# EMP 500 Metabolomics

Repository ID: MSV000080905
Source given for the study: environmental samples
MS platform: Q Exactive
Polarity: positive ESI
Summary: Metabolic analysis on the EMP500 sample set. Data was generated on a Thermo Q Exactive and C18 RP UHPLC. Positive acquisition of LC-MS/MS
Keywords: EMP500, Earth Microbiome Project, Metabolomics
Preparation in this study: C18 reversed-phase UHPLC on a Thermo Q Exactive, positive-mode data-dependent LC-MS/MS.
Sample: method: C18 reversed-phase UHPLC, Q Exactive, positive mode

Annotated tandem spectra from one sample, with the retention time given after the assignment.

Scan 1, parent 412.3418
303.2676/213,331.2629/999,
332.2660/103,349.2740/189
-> Likely formula C24H42O4 ([M+NH4]+, ion C24H46NO4+). Estimated probability 0.97. Observed at 4.1 min.
Assigned peaks: m/z 303.2676 C21H35O+; m/z 331.2629 C22H35O2+; m/z 349.2740 C22H37O3+

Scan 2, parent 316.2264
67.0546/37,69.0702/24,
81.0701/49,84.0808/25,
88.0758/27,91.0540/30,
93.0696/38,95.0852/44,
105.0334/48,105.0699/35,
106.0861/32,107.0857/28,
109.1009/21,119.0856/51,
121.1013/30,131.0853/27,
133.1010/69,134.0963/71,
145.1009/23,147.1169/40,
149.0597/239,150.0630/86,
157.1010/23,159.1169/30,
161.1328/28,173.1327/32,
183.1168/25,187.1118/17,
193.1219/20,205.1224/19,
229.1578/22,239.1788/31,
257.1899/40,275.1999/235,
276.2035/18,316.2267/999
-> Ion formula C20H30NO2+; adduct and structure open. Estimated probability 0.99. Observed at 4.0 min.
Assigned peaks: m/z 67.0546 C5H7+; m/z 69.0702 C5H9+; m/z 81.0701 C6H9+; m/z 84.0808 C5H10N+; m/z 88.0758 C4H10NO+; m/z 91.0540 C7H7+; m/z 93.0696 C7H9+; m/z 95.0852 C7H11+; m/z 105.0334 C7H5O+; m/z 105.0699 C8H9+; m/z 106.0861 C4H12NO2+; m/z 107.0857 C8H11+; m/z 109.1009 C8H13+; m/z 119.0856 C9H11+; m/z 121.1013 C9H13+; m/z 131.0853 C10H11+; m/z 133.1010 C10H13+; m/z 134.0963 C9H12N+; m/z 145.1009 C11H13+; m/z 147.1169 C11H15+; m/z 149.0597 C9H9O2+; m/z 157.1010 C12H13+; m/z 159.1169 C12H15+; m/z 161.1328 C12H17+; m/z 173.1327 C13H17+; m/z 183.1168 C14H15+; m/z 187.1118 C13H15O+; m/z 193.1219 C12H17O2+; m/z 205.1224 C13H17O2+; m/z 229.1578 C16H21O+; m/z 239.1788 C18H23+; m/z 257.1899 C18H25O+; m/z 275.1999 C18H27O2+; m/z 316.2267 precursor

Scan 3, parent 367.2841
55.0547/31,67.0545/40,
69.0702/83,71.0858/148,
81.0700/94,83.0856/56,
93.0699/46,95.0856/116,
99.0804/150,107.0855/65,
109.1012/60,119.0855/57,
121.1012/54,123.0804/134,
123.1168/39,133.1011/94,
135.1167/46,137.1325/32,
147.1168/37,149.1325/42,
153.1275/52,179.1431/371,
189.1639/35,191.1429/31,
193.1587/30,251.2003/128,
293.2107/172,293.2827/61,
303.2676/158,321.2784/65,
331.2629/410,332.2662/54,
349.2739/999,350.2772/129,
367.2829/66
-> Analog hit: FA 18:2;O | [M+H]+ | delta +70.0419 | +C4H6O. 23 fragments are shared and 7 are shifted. Likely C22H38O4, observed as [M+H]+. Treat the relationship as a lead only. Observed at 4.4 min.
Assigned peaks: m/z 81.0700 C6H9+; m/z 83.0856 C6H11+; m/z 93.0699 C7H9+; m/z 95.0856 C7H11+; m/z 99.0804 C6H11O+; m/z 107.0855 C8H11+; m/z 109.1012 C8H13+; m/z 119.0855 C9H11+; m/z 121.1012 C9H13+; m/z 123.1168 C9H15+; m/z 133.1011 C10H13+; m/z 135.1167 C10H15+; m/z 137.1325 C10H17+; m/z 147.1168 C11H15+; m/z 149.1325 C11H17+; m/z 153.1275 C10H17O+; m/z 179.1431 C12H19O+; m/z 191.1429 C13H19O+; m/z 193.1587 C13H21O+; m/z 251.2003 C16H27O2+; m/z 293.2107 C18H29O3+; m/z 303.2676 C21H35O+; m/z 321.2784 C21H37O2+; m/z 331.2629 C22H35O2+; m/z 349.2739 C22H37O3+; m/z 367.2829 precursor

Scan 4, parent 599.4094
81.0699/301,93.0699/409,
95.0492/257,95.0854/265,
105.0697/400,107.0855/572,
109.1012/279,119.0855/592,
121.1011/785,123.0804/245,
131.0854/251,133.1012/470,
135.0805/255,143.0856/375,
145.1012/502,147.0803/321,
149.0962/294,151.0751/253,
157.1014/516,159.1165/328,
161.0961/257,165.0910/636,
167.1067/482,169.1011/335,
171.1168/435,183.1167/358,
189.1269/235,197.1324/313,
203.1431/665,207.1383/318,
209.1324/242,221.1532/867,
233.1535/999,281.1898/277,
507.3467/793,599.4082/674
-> Ion formula C40H55O4+; adduct and structure open. Likely class: Prenol lipids. Estimated probability 0.99. Observed at 3.9 min.
Assigned peaks: m/z 81.0699 C6H9+; m/z 93.0699 C7H9+; m/z 95.0492 C6H7O+; m/z 95.0854 C7H11+; m/z 105.0697 C8H9+; m/z 107.0855 C8H11+; m/z 109.1012 C8H13+; m/z 119.0855 C9H11+; m/z 121.1011 C9H13+; m/z 123.0804 C8H11O+; m/z 131.0854 C10H11+; m/z 133.1012 C10H13+; m/z 135.0805 C9H11O+; m/z 143.0856 C11H11+; m/z 145.1012 C11H13+; m/z 147.0803 C10H11O+; m/z 149.0962 C10H13O+; m/z 151.0751 C9H11O2+; m/z 157.1014 C12H13+; m/z 159.1165 C12H15+; m/z 161.0961 C11H13O+; m/z 165.0910 C10H13O2+; m/z 167.1067 C10H15O2+; m/z 169.1011 C13H13+; m/z 171.1168 C13H15+; m/z 183.1167 C14H15+; m/z 189.1269 C13H17O+; m/z 197.1324 C15H17+; m/z 203.1431 C14H19O+; m/z 207.1383 C13H19O2+; m/z 209.1324 C16H17+; m/z 221.1532 C14H21O2+; m/z 233.1535 C15H21O2+; m/z 281.1898 C20H25O+; m/z 507.3467 C33H47O4+; m/z 599.4082 precursor

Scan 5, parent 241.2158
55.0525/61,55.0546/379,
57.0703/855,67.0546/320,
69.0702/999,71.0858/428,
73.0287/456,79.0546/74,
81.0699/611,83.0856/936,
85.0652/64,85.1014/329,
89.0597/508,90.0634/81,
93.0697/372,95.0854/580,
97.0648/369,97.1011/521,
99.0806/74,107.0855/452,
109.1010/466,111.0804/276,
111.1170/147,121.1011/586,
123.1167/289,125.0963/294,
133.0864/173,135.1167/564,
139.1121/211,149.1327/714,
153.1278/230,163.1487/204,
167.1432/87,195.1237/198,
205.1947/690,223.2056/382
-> Level 3: related to the [M+H-H2O]+ ion of 16-hydroxypalmitic acid, O=C(O)CCCCCCCCCCCCCCCO, with -CH2 (-14.0157 Da). 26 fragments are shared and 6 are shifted. That gives C15H29O2+. The scaffold is a hypothesis. Observed at 4.0 min.
Assigned peaks: m/z 55.0546 C4H7+; m/z 57.0703 C4H9+; m/z 67.0546 C5H7+; m/z 69.0702 C5H9+; m/z 71.0858 C5H11+; m/z 79.0546 C6H7+; m/z 81.0699 C6H9+; m/z 83.0856 C6H11+; m/z 85.0652 C5H9O+; m/z 85.1014 C6H13+; m/z 93.0697 C7H9+; m/z 95.0854 C7H11+; m/z 97.0648 C6H9O+; m/z 97.1011 C7H13+; m/z 99.0806 C6H11O+; m/z 107.0855 C8H11+; m/z 109.1010 C8H13+; m/z 111.0804 C7H11O+; m/z 111.1170 C8H15+; m/z 121.1011 C9H13+; m/z 123.1167 C9H15+; m/z 125.0963 C8H13O+; m/z 139.1121 C9H15O+; m/z 153.1278 C10H17O+; m/z 163.1487 C12H19+; m/z 167.1432 C11H19O+; m/z 205.1947 C15H25+; m/z 223.2056 C15H27O+

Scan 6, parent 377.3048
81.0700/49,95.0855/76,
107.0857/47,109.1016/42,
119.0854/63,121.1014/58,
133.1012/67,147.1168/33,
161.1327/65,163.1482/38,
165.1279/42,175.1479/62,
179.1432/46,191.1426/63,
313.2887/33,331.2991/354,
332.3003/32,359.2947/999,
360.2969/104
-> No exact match. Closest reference: 5-[(8aS)-2,5,5,8a-tetramethyl-3-oxo-4a,6,7,8-tetrahydro-4H-naphthalen-1-yl]-3-methylpentanoic acid, CC(CC=C1C(C)C(=O)CC2C(C)(C)CCCC12C)CC(=O)O ([M+H]+ 321.2424), shifted by +56.0626 (+C4H8). (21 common, 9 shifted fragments) Ion C24H41O3+, neutral C24H40O3. The scaffold is a hypothesis. Observed at 4.6 min.
Assigned peaks: m/z 81.0700 C6H9+; m/z 95.0855 C7H11+; m/z 107.0857 C8H11+; m/z 109.1016 C8H13+; m/z 119.0854 C9H11+; m/z 121.1014 C9H13+; m/z 133.1012 C10H13+; m/z 147.1168 C11H15+; m/z 161.1327 C12H17+; m/z 163.1482 C12H19+; m/z 165.1279 C11H17O+; m/z 175.1479 C13H19+; m/z 179.1432 C12H19O+; m/z 191.1426 C13H19O+; m/z 313.2887 C23H37+; m/z 331.2991 C23H39O+; m/z 359.2947 C24H39O2+

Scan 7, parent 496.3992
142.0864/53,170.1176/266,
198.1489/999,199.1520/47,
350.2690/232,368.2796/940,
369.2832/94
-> Ion formula C29H54NO5+; adduct and structure open. Estimated probability 0.98. Observed at 4.4 min.
Assigned peaks: m/z 142.0864 C7H12NO2+; m/z 170.1176 C9H16NO2+; m/z 198.1489 C11H20NO2+; m/z 350.2690 C21H36NO3+; m/z 368.2796 C21H38NO4+

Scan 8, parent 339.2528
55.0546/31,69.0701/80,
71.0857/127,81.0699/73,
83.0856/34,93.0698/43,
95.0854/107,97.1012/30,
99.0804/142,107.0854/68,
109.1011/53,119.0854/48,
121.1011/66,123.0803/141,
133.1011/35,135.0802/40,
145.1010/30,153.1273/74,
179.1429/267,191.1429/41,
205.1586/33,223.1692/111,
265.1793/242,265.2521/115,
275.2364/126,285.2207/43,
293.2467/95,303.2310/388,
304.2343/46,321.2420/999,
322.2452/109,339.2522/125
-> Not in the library, but it fragments like FA 18:2;O offset by +42.0106 = +C2H2O. 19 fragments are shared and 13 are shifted. Ion C20H35O4+, neutral C20H34O4. The link is tentative. Observed at 4.0 min.
Assigned peaks: m/z 81.0699 C6H9+; m/z 83.0856 C6H11+; m/z 93.0698 C7H9+; m/z 95.0854 C7H11+; m/z 97.1012 C7H13+; m/z 99.0804 C6H11O+; m/z 107.0854 C8H11+; m/z 109.1011 C8H13+; m/z 119.0854 C9H11+; m/z 121.1011 C9H13+; m/z 123.0803 C8H11O+; m/z 133.1011 C10H13+; m/z 135.0802 C9H11O+; m/z 145.1010 C11H13+; m/z 153.1273 C10H17O+; m/z 179.1429 C12H19O+; m/z 191.1429 C13H19O+; m/z 205.1586 C14H21O+; m/z 223.1692 C14H23O2+; m/z 265.1793 C16H25O3+; m/z 275.2364 C19H31O+; m/z 285.2207 C20H29O+; m/z 293.2467 C19H33O2+; m/z 303.2310 C20H31O2+; m/z 321.2420 C20H33O3+; m/z 339.2522 precursor

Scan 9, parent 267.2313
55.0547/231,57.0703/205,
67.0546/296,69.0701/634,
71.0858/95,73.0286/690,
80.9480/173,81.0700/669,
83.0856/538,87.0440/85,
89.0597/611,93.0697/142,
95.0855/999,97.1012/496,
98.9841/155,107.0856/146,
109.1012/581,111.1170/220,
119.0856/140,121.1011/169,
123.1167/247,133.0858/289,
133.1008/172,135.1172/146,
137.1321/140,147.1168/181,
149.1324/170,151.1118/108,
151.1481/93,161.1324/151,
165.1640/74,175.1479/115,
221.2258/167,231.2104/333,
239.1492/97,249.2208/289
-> Ion formula C17H31O2+; adduct and structure open. Estimated probability 1.00. Observed at 4.8 min.
Assigned peaks: m/z 55.0547 C4H7+; m/z 57.0703 C4H9+; m/z 67.0546 C5H7+; m/z 69.0701 C5H9+; m/z 71.0858 C5H11+; m/z 73.0286 C3H5O2+; m/z 81.0700 C6H9+; m/z 83.0856 C6H11+; m/z 87.0440 C4H7O2+; m/z 93.0697 C7H9+; m/z 95.0855 C7H11+; m/z 97.1012 C7H13+; m/z 107.0856 C8H11+; m/z 109.1012 C8H13+; m/z 111.1170 C8H15+; m/z 119.0856 C9H11+; m/z 121.1011 C9H13+; m/z 123.1167 C9H15+; m/z 133.1008 C10H13+; m/z 135.1172 C10H15+; m/z 137.1321 C10H17+; m/z 149.1324 C11H17+; m/z 151.1118 C10H15O+; m/z 151.1481 C11H19+; m/z 165.1640 C12H21+; m/z 221.2258 C16H29+; m/z 231.2104 C17H27+; m/z 249.2208 C17H29O+

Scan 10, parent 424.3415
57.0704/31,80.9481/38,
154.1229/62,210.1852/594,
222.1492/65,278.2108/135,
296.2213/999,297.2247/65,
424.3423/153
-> Best ion formula, uncertain: C25H46NO4+. Estimated probability 0.86. Observed at 4.7 min.
Assigned peaks: m/z 154.1229 C9H16NO+; m/z 210.1852 C13H24NO+; m/z 222.1492 C13H20NO2+; m/z 278.2108 C17H28NO2+; m/z 296.2213 C17H30NO3+; m/z 424.3423 precursor

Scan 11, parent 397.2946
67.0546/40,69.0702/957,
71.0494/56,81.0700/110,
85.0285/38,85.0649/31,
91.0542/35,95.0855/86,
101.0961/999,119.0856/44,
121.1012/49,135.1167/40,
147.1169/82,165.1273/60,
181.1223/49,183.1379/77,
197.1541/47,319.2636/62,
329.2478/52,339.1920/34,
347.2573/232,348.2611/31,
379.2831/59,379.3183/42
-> Likely formula C23H40O5 ([M+H]+, ion C23H41O5+). Estimated probability 0.80. Observed at 4.3 min.
Assigned peaks: m/z 67.0546 C5H7+; m/z 69.0702 C5H9+; m/z 71.0494 C4H7O+; m/z 81.0700 C6H9+; m/z 95.0855 C7H11+; m/z 101.0961 C6H13O+; m/z 119.0856 C9H11+; m/z 121.1012 C9H13+; m/z 135.1167 C10H15+; m/z 147.1169 C11H15+; m/z 165.1273 C11H17O+; m/z 181.1223 C11H17O2+; m/z 183.1379 C11H19O2+; m/z 197.1541 C12H21O2+; m/z 319.2636 C21H35O2+; m/z 329.2478 C22H33O2+; m/z 347.2573 C22H35O3+; m/z 379.2831 C23H39O4+

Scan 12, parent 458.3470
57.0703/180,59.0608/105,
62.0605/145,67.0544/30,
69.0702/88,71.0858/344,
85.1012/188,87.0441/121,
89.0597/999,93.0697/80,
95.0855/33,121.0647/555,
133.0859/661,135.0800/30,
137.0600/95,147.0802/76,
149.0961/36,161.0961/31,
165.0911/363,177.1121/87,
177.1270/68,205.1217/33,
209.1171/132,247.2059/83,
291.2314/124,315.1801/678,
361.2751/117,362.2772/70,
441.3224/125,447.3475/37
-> Ion formula C25H48NO6+; adduct and structure open. Likely class: Benzene and substituted derivatives. Estimated probability 1.00. Observed at 4.8 min.
Assigned peaks: m/z 57.0703 C4H9+; m/z 69.0702 C5H9+; m/z 71.0858 C5H11+; m/z 85.1012 C6H13+; m/z 87.0441 C4H7O2+; m/z 93.0697 C7H9+; m/z 121.0647 C8H9O+; m/z 137.0600 C8H9O2+; m/z 147.0802 C10H11O+; m/z 165.0911 C10H13O2+; m/z 177.1270 C12H17O+; m/z 209.1171 C12H17O3+; m/z 247.2059 C17H27O+; m/z 315.1801 C16H27O6+; m/z 361.2751 C23H37O3+; m/z 441.3224 C25H45O6+

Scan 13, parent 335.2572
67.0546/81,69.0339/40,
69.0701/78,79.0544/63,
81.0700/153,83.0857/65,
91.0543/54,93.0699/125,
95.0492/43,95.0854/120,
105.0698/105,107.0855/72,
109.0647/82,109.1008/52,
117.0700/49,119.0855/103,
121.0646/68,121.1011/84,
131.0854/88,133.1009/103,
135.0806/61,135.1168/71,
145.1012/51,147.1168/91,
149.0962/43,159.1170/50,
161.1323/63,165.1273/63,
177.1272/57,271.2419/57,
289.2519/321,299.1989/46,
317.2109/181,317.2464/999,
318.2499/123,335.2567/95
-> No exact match. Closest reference: FA 18:2;O3 ([M+H-2H2O]+ 293.2111), shifted by +42.0470 (+C3H6). 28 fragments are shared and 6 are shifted. That gives C21H35O3+. Suggests C3H6 more (longer chain). The scaffold is a hypothesis. Observed at 4.0 min.
Assigned peaks: m/z 67.0546 C5H7+; m/z 69.0701 C5H9+; m/z 79.0544 C6H7+; m/z 81.0700 C6H9+; m/z 83.0857 C6H11+; m/z 91.0543 C7H7+; m/z 93.0699 C7H9+; m/z 95.0492 C6H7O+; m/z 95.0854 C7H11+; m/z 105.0698 C8H9+; m/z 107.0855 C8H11+; m/z 109.0647 C7H9O+; m/z 109.1008 C8H13+; m/z 117.0700 C9H9+; m/z 119.0855 C9H11+; m/z 121.0646 C8H9O+; m/z 121.1011 C9H13+; m/z 131.0854 C10H11+; m/z 133.1009 C10H13+; m/z 135.0806 C9H11O+; m/z 135.1168 C10H15+; m/z 145.1012 C11H13+; m/z 147.1168 C11H15+; m/z 149.0962 C10H13O+; m/z 159.1170 C12H15+; m/z 161.1323 C12H17+; m/z 165.1273 C11H17O+; m/z 177.1272 C12H17O+; m/z 271.2419 C20H31+; m/z 289.2519 C20H33O+; m/z 317.2464 C21H33O2+; m/z 335.2567 precursor

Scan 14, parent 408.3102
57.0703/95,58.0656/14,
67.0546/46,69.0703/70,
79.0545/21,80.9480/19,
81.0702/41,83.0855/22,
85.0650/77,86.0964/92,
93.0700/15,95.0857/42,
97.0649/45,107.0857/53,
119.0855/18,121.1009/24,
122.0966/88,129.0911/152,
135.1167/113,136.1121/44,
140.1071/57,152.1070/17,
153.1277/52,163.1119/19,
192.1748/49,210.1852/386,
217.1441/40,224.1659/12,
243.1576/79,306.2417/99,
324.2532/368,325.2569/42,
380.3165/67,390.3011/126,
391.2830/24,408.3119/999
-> Ion formula C24H42NO4+; adduct and structure open. Estimated probability 0.92. Observed at 4.7 min.
Assigned peaks: m/z 57.0703 C4H9+; m/z 67.0546 C5H7+; m/z 69.0703 C5H9+; m/z 79.0545 C6H7+; m/z 81.0702 C6H9+; m/z 83.0855 C6H11+; m/z 85.0650 C5H9O+; m/z 86.0964 C5H12N+; m/z 95.0857 C7H11+; m/z 97.0649 C6H9O+; m/z 107.0857 C8H11+; m/z 119.0855 C9H11+; m/z 121.1009 C9H13+; m/z 122.0966 C8H12N+; m/z 129.0911 C7H13O2+; m/z 135.1167 C10H15+; m/z 136.1121 C9H14N+; m/z 140.1071 C8H14NO+; m/z 152.1070 C9H14NO+; m/z 153.1277 C10H17O+; m/z 163.1119 C11H15O+; m/z 192.1748 C13H22N+; m/z 210.1852 C13H24NO+; m/z 217.1441 C11H21O4+; m/z 306.2417 C19H32NO2+; m/z 324.2532 C19H34NO3+; m/z 380.3165 C23H42NO3+; m/z 390.3011 C24H40NO3+; m/z 391.2830 C24H39O4+; m/z 408.3119 precursor

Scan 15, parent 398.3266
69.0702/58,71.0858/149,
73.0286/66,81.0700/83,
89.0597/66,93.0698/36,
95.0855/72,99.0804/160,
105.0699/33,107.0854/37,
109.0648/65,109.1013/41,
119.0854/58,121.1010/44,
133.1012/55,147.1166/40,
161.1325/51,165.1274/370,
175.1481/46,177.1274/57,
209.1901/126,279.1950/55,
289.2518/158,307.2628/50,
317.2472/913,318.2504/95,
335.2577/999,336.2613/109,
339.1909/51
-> Likely formula C23H40O4 ([M+NH4]+, ion C23H44NO4+). Estimated probability 0.97. Observed at 4.6 min.
Assigned peaks: m/z 69.0702 C5H9+; m/z 71.0858 C5H11+; m/z 73.0286 C3H5O2+; m/z 81.0700 C6H9+; m/z 95.0855 C7H11+; m/z 99.0804 C6H11O+; m/z 109.0648 C7H9O+; m/z 109.1013 C8H13+; m/z 119.0854 C9H11+; m/z 121.1010 C9H13+; m/z 133.1012 C10H13+; m/z 161.1325 C12H17+; m/z 165.1274 C11H17O+; m/z 175.1481 C13H19+; m/z 177.1274 C12H17O+; m/z 209.1901 C14H25O+; m/z 289.2518 C20H33O+; m/z 307.2628 C20H35O2+; m/z 317.2472 C21H33O2+; m/z 335.2577 C21H35O3+

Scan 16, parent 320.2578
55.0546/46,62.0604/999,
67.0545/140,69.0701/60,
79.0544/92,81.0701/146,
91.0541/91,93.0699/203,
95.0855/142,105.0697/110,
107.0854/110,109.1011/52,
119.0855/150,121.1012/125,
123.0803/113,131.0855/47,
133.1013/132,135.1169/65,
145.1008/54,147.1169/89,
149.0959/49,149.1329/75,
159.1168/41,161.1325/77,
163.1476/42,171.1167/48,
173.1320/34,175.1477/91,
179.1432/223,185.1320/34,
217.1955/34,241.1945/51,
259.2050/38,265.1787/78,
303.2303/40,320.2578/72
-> Level 3: NAE 18:4 | C20H33NO2 | [M+H]+. Double-bond position and branching are not determined. Observed at 4.3 min.
Assigned peaks: m/z 55.0546 C4H7+; m/z 62.0604 C2H8NO+; m/z 67.0545 C5H7+; m/z 69.0701 C5H9+; m/z 79.0544 C6H7+; m/z 81.0701 C6H9+; m/z 91.0541 C7H7+; m/z 93.0699 C7H9+; m/z 95.0855 C7H11+; m/z 105.0697 C8H9+; m/z 107.0854 C8H11+; m/z 109.1011 C8H13+; m/z 119.0855 C9H11+; m/z 121.1012 C9H13+; m/z 123.0803 C8H11O+; m/z 131.0855 C10H11+; m/z 133.1013 C10H13+; m/z 135.1169 C10H15+; m/z 145.1008 C11H13+; m/z 147.1169 C11H15+; m/z 149.0959 C10H13O+; m/z 149.1329 C11H17+; m/z 159.1168 C12H15+; m/z 161.1325 C12H17+; m/z 163.1476 C12H19+; m/z 171.1167 C13H15+; m/z 175.1477 C13H19+; m/z 179.1432 C12H19O+; m/z 241.1945 C18H25+; m/z 303.2303 C20H31O2+; m/z 320.2578 precursor

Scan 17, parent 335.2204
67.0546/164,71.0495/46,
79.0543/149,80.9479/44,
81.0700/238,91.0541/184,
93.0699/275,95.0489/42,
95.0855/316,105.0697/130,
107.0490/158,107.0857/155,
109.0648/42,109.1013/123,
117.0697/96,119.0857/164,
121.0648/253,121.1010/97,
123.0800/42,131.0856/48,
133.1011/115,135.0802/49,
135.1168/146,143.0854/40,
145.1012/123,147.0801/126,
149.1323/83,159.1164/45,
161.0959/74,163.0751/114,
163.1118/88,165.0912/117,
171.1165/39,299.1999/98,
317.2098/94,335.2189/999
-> Level 3: C20H30O4 | [M+H]+ | 7-hydroxy-1,4a-dimethyl-9-oxo-7-propan-2-yl-2,3,4,4b,5,6,10,10a-octahydrophenanthrene-1-carboxylic acid or isomer | CC(C)C1(O)C=C2C(=O)CC3C(C)(C(=O)O)CCCC3(C)C2CC1 The spectrum does not separate it from C=CC1(C)CC(O)C2(CCC3C(C)(C(=O)O)CCCC3(C)C2=O)C1. Class: Lipids and lipid-like molecules > Prenol lipids. Observed at 3.9 min.
Assigned peaks: m/z 67.0546 C5H7+; m/z 79.0543 C6H7+; m/z 81.0700 C6H9+; m/z 91.0541 C7H7+; m/z 93.0699 C7H9+; m/z 95.0489 C6H7O+; m/z 95.0855 C7H11+; m/z 105.0697 C8H9+; m/z 107.0490 C7H7O+; m/z 107.0857 C8H11+; m/z 109.0648 C7H9O+; m/z 109.1013 C8H13+; m/z 117.0697 C9H9+; m/z 119.0857 C9H11+; m/z 121.0648 C8H9O+; m/z 121.1010 C9H13+; m/z 123.0800 C8H11O+; m/z 131.0856 C10H11+; m/z 133.1011 C10H13+; m/z 135.0802 C9H11O+; m/z 143.0854 C11H11+; m/z 145.1012 C11H13+; m/z 147.0801 C10H11O+; m/z 159.1164 C12H15+; m/z 161.0959 C11H13O+; m/z 171.1165 C13H15+; m/z 335.2189 precursor

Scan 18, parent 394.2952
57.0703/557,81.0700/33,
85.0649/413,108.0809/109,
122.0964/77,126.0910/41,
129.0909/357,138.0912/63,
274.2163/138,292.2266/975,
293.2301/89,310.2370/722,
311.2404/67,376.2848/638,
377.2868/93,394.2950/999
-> Ion formula C23H40NO4+; adduct and structure open. Estimated probability 0.98. Observed at 4.6 min.
Assigned peaks: m/z 57.0703 C4H9+; m/z 85.0649 C5H9O+; m/z 108.0809 C7H10N+; m/z 122.0964 C8H12N+; m/z 126.0910 C7H12NO+; m/z 129.0909 C7H13O2+; m/z 138.0912 C8H12NO+; m/z 274.2163 C18H28NO+; m/z 292.2266 C18H30NO2+; m/z 310.2370 C18H32NO3+; m/z 376.2848 C23H38NO3+; m/z 394.2950 precursor
